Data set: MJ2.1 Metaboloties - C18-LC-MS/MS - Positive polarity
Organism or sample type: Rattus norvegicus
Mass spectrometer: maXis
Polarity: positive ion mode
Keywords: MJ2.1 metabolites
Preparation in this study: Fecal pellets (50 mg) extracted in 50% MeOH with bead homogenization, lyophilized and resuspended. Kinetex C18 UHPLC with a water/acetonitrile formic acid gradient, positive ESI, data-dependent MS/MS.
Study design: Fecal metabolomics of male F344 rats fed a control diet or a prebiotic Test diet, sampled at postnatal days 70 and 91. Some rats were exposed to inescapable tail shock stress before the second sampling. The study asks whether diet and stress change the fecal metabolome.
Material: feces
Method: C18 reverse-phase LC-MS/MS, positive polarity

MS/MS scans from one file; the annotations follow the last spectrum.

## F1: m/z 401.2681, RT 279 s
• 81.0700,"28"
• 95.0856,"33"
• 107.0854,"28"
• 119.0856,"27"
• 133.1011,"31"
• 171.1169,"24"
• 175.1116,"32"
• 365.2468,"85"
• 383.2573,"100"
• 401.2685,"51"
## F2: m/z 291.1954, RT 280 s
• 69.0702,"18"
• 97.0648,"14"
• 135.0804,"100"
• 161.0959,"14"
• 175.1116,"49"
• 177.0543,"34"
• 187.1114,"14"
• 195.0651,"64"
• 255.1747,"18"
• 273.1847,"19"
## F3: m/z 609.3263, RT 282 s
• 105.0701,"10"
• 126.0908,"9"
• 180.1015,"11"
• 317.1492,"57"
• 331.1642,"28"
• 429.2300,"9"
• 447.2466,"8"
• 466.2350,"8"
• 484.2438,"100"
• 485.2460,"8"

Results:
F1 (401.2681): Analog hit: 9-acetyl-17-hydroxy-10,14-dimethyl-20-oxahexacyclo[11.9.0.0<2,10>.0<4,9>.0<14, 19>.0<19,21>]docosane | CC(=O)C12CCCCC1CC1C3CC4OC45CC(O)CCC5(C)C3CCC12C | [M+H-H2O]+ | delta +31.9898 | +O2. Ion formula C25H37O4+. The link is tentative.
Assigned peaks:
m/z 81.0700 C6H9+
m/z 95.0856 C7H11+
m/z 107.0854 C8H11+
m/z 119.0856 C9H11+
m/z 133.1011 C10H13+
m/z 171.1169 C13H15+
m/z 365.2468 C25H33O2+ (2 H2O lost)
m/z 383.2573 C25H35O3+ (H2O lost)
m/z 401.2685 C25H37O4+ (precursor)
F2 (291.1954): Composition C18H27O3+; not identified further. (p = 0.98).
Assigned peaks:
m/z 69.0702 C5H9+
m/z 97.0648 C6H9O+
m/z 135.0804 C9H11O+
m/z 161.0959 C11H13O+
m/z 175.1116 C12H15O+
m/z 177.0543 C10H9O3+
m/z 187.1114 C13H15O+
m/z 255.1747 C18H23O+ (2 H2O lost)
m/z 273.1847 C18H25O2+ (H2O lost)
F3 (609.3263): C33H45N4O7+; most likely C33H44N4O7 as [M+H]+. No structure assigned. (p = 0.94).
Assigned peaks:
m/z 105.0701 C8H9+
m/z 126.0908 C7H12NO+
m/z 180.1015 C10H14NO2+
m/z 317.1492 C17H21N2O4+
m/z 331.1642 C18H23N2O4+
m/z 447.2466 C24H35N2O6+
m/z 484.2438 C26H34N3O6+
